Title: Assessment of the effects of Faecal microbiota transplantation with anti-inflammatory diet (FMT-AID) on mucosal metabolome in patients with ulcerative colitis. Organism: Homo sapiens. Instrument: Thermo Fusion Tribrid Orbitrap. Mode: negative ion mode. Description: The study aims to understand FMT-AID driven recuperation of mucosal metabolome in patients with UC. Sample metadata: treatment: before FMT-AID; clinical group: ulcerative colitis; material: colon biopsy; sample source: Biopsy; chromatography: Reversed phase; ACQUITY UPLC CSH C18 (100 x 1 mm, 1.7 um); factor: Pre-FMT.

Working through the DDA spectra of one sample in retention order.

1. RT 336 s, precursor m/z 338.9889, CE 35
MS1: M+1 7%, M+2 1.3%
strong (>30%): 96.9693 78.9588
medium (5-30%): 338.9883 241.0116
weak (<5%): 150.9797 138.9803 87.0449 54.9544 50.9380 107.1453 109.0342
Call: Likely formula C6H14O12P2 ([M-H]-, ion C6H13O12P2-). Likely class: Organooxygen compounds. Estimated probability 0.99.
Peak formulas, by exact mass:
- 78.9588 O3P-
- 96.9693 H2O4P-
- 241.0116 C6H10O8P- (H3PO4 lost)
- 338.9883 C6H13O12P2- (precursor)
Ranked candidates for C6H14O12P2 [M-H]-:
- Fosfructose, O=P(O)(O)OCC1OC(O)(COP(=O)(O)O)C(O)C1O, p=0.30
- 1,6-di-O-phosphono-fructose, O=C(COP(=O)(O)O)C(O)C(O)C(O)COP(=O)(O)O, p=0.14
- Fructose 2,6-bisphosphate, O=P(O)(O)OCC1OC(CO)(OP(=O)(O)O)C(O)C1O, p=0.13
- other, p=0.43

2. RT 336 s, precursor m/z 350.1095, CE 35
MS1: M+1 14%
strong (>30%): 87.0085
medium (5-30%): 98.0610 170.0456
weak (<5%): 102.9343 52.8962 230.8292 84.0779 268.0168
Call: Likely formula C13H21NO10 ([M-H]-, ion C13H20NO10-). Likely class: Organooxygen compounds. Estimated probability 0.95.
Peak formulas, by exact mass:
- 87.0085 C3H3O3-
- 98.0610 C5H8NO-
- 170.0456 C7H8NO4- (C6H12O6 lost)
Ranked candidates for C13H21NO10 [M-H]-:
- N-Acetyl-9-O-acetylneuraminic acid, CC(=O)NC1C(O)CC(O)(C(=O)O)OC1C(O)C(O)COC(C)=O, p=0.47
- 7-O-Acetyl-N-acetylneuraminic acid, CC(=O)NC1C(O)CC(O)(C(=O)O)OC1C(OC(C)=O)C(O)CO, p=0.10
- CC(=O)NC(C(O)CC(=O)C(=O)O)C(O)C(O)C(O)COC(C)=O, p=0.05
- CC(=O)NC1C(O)CC(O)(C(=O)O)OC1C(O)C(CO)OC(C)=O, p=0.04
- CC(=O)NC1C(OC(C)=O)CC(O)(C(=O)O)OC1C(O)C(O)CO, p=0.03
- other, p=0.31

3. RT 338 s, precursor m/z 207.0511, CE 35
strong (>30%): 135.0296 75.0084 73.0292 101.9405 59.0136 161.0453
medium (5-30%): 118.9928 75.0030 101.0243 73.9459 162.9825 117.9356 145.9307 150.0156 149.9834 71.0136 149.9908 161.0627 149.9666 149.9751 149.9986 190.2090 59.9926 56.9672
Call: Composition C7H11O7-; not identified further. Estimated probability 0.99.
Peak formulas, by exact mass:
- 59.0136 C2H3O2- (C5H8O5 lost)
- 71.0136 C3H3O2- (C4H8O5 lost)
- 73.0292 C3H5O2- (C4H6O5 lost)
- 75.0084 C2H3O3- (C5H8O4 lost)
- 101.0243 C4H5O3- (C3H6O4 lost)
- 135.0296 C4H7O5- (C3H4O2 lost)
- 161.0453 C6H9O5- (CH2O2 lost)

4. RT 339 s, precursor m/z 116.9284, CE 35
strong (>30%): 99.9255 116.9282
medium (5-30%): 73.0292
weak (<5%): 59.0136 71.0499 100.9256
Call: Not annotated.

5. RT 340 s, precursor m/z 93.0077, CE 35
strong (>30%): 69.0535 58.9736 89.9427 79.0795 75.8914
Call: No annotation.

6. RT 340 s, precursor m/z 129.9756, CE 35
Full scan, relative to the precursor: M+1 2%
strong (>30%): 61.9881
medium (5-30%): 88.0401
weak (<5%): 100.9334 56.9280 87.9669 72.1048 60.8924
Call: Not annotated.

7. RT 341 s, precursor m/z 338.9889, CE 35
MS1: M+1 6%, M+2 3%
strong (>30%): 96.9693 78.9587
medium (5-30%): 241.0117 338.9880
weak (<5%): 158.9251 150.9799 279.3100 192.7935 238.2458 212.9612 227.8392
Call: Likely formula C6H14O12P2 ([M-H]-, ion C6H13O12P2-). Likely class: Organooxygen compounds. Estimated probability 0.99.
Peak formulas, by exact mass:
- 78.9587 O3P-
- 96.9693 H2O4P-
- 241.0117 C6H10O8P- (H3PO4 lost)
- 338.9880 C6H13O12P2- (precursor)
Ranked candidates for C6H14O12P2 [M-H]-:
- Fosfructose, O=P(O)(O)OCC1OC(O)(COP(=O)(O)O)C(O)C1O, p=0.30
- 1,6-di-O-phosphono-fructose, O=C(COP(=O)(O)O)C(O)C(O)C(O)COP(=O)(O)O, p=0.14
- Fructose 2,6-bisphosphate, O=P(O)(O)OCC1OC(CO)(OP(=O)(O)O)C(O)C1O, p=0.13
- other, p=0.43

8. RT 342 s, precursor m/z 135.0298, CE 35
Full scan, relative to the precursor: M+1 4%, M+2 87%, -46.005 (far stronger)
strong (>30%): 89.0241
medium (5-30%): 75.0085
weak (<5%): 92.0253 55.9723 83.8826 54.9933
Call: Composition C4H7O5-; not identified further. Estimated probability 1.00.
Peak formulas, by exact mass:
- 75.0085 C2H3O3- (C2H4O2 lost)
- 89.0241 C3H5O3- (CH2O2 lost)

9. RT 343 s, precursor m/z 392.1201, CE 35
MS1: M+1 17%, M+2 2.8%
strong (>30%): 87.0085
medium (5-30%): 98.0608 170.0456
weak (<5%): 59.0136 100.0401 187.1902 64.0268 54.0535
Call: Likely formula C15H23NO11 ([M-H]-, ion C15H22NO11-). Likely class: Organooxygen compounds. Estimated probability 0.92.
Peak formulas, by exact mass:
- 87.0085 C3H3O3-
- 98.0608 C5H8NO-
- 170.0456 C7H8NO4-
Ranked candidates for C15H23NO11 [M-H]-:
- CC(=O)NC1C(O)CC(O)(C(=O)O)OC1C(O)C(COC(C)=O)OC(C)=O, p=0.18
- CC(=O)NC1C(O)CC(O)(C(=O)O)OC1C(OC(C)=O)C(O)COC(C)=O, p=0.12
- CC(=O)NC(C(O)CC(=O)C(=O)O)C(O)C(OC(C)=O)C(O)COC(C)=O, p=0.03
- other, p=0.67

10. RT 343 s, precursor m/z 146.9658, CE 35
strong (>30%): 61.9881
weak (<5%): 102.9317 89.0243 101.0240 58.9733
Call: No confident match or formula.

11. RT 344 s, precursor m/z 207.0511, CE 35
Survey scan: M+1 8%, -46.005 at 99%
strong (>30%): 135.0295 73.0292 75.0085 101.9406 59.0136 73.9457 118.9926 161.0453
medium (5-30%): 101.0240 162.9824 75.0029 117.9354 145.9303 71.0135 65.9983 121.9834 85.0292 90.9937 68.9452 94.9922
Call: Composition C7H11O7-; not identified further. Estimated probability 0.99.
Peak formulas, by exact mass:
- 59.0136 C2H3O2- (C5H8O5 lost)
- 71.0135 C3H3O2- (C4H8O5 lost)
- 73.0292 C3H5O2- (C4H6O5 lost)
- 75.0085 C2H3O3- (C5H8O4 lost)
- 85.0292 C4H5O2- (C3H6O5 lost)
- 101.0240 C4H5O3- (C3H6O4 lost)
- 135.0295 C4H7O5- (C3H4O2 lost)
- 161.0453 C6H9O5- (CH2O2 lost)

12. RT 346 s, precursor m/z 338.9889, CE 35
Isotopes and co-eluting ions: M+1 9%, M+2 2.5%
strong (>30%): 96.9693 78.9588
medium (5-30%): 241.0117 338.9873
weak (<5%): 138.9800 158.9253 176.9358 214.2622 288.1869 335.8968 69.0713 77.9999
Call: Likely formula C6H14O12P2 ([M-H]-, ion C6H13O12P2-). Likely class: Organooxygen compounds. Estimated probability 0.99.
Peak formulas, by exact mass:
- 78.9588 O3P-
- 96.9693 H2O4P-
- 138.9800 C2H4O5P-
- 241.0117 C6H10O8P- (H3PO4 lost)
- 338.9873 C6H13O12P2- (precursor)
Ranked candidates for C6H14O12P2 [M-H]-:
- Fosfructose, O=P(O)(O)OCC1OC(O)(COP(=O)(O)O)C(O)C1O, p=0.30
- 1,6-di-O-phosphono-fructose, O=C(COP(=O)(O)O)C(O)C(O)C(O)COP(=O)(O)O, p=0.14
- Fructose 2,6-bisphosphate, O=P(O)(O)OCC1OC(CO)(OP(=O)(O)O)C(O)C1O, p=0.13
- other, p=0.43

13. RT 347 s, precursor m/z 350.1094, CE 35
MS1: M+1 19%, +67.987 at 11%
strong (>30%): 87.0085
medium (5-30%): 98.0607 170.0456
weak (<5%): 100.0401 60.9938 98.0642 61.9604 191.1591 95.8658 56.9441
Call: Likely formula C13H21NO10 ([M-H]-, ion C13H20NO10-). Likely class: Organooxygen compounds. Estimated probability 0.94.
Peak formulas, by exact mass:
- 60.9938 CHO3-
- 87.0085 C3H3O3-
- 98.0607 C5H8NO-
- 100.0401 C4H6NO2-
- 170.0456 C7H8NO4- (C6H12O6 lost)
Ranked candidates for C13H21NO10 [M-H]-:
- N-Acetyl-9-O-acetylneuraminic acid, CC(=O)NC1C(O)CC(O)(C(=O)O)OC1C(O)C(O)COC(C)=O, p=0.47
- 7-O-Acetyl-N-acetylneuraminic acid, CC(=O)NC1C(O)CC(O)(C(=O)O)OC1C(OC(C)=O)C(O)CO, p=0.10
- CC(=O)NC(C(O)CC(=O)C(=O)O)C(O)C(O)C(O)COC(C)=O, p=0.05
- CC(=O)NC1C(O)CC(O)(C(=O)O)OC1C(O)C(CO)OC(C)=O, p=0.04
- CC(=O)NC1C(OC(C)=O)CC(O)(C(=O)O)OC1C(O)C(O)CO, p=0.03
- other, p=0.31

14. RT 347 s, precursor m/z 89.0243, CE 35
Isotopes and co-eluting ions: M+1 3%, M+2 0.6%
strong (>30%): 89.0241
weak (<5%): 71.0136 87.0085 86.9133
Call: Composition C3H5O3-; not identified further. Estimated probability 0.92.
Peak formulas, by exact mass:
- 71.0136 C3H3O2- (H2O lost)
- 89.0241 C3H5O3- (precursor)
Ranked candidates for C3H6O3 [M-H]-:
- Dihydroxyacetone, O=C(CO)CO, p=0.18
- 1,1-dihydroxypropan-2-one, CC(=O)C(O)O, p=0.04
- Lactic acid, CC(O)C(=O)O, p=0.03
- other, p=0.75

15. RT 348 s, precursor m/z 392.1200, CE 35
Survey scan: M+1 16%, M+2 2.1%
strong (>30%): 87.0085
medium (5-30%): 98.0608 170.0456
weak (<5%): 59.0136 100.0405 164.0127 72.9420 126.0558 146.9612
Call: Likely formula C15H23NO11 ([M-H]-, ion C15H22NO11-). Likely class: Organooxygen compounds. Estimated probability 0.92.
Peak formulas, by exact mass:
- 87.0085 C3H3O3-
- 98.0608 C5H8NO-
- 170.0456 C7H8NO4-
Ranked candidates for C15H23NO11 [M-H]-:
- CC(=O)NC1C(O)CC(O)(C(=O)O)OC1C(O)C(COC(C)=O)OC(C)=O, p=0.18
- CC(=O)NC1C(O)CC(O)(C(=O)O)OC1C(OC(C)=O)C(O)COC(C)=O, p=0.12
- CC(=O)NC(C(O)CC(=O)C(=O)O)C(O)C(OC(C)=O)C(O)COC(C)=O, p=0.03
- other, p=0.67

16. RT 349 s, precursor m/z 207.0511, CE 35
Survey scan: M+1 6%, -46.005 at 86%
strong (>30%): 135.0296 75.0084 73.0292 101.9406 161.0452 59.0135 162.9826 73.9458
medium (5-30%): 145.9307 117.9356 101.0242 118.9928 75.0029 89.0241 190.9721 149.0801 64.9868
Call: Composition C7H11O7-; not identified further. Estimated probability 0.99.
Peak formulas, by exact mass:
- 59.0135 C2H3O2- (C5H8O5 lost)
- 73.0292 C3H5O2- (C4H6O5 lost)
- 75.0084 C2H3O3- (C5H8O4 lost)
- 89.0241 C3H5O3- (C4H6O4 lost)
- 101.0242 C4H5O3- (C3H6O4 lost)
- 135.0296 C4H7O5- (C3H4O2 lost)
- 161.0452 C6H9O5- (CH2O2 lost)

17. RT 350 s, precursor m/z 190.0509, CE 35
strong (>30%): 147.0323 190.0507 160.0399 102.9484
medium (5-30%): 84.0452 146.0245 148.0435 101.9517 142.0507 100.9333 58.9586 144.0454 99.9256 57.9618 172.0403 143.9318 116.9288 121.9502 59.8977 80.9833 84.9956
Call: Composition C10H8NO3-; not identified further. Estimated probability 0.99.
Peak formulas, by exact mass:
- 144.0454 C9H6NO- (CH2O2 lost)
- 147.0323 C8H5NO2-•
- 160.0399 C9H6NO2- (CH2O lost)
- 172.0403 C10H6NO2- (H2O lost)
- 190.0507 C10H8NO3- (precursor)

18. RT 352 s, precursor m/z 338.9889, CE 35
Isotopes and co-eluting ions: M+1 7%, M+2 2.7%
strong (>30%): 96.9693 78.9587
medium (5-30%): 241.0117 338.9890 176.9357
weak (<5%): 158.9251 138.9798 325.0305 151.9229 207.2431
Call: Likely formula C6H14O12P2 ([M-H]-, ion C6H13O12P2-). Likely class: Organooxygen compounds. Estimated probability 0.99.
Peak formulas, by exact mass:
- 78.9587 O3P-
- 96.9693 H2O4P-
- 241.0117 C6H10O8P- (H3PO4 lost)
- 338.9890 C6H13O12P2- (precursor)
Ranked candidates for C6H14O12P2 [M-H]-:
- Fosfructose, O=P(O)(O)OCC1OC(O)(COP(=O)(O)O)C(O)C1O, p=0.30
- 1,6-di-O-phosphono-fructose, O=C(COP(=O)(O)O)C(O)C(O)C(O)COP(=O)(O)O, p=0.14
- Fructose 2,6-bisphosphate, O=P(O)(O)OCC1OC(CO)(OP(=O)(O)O)C(O)C1O, p=0.13
- other, p=0.43
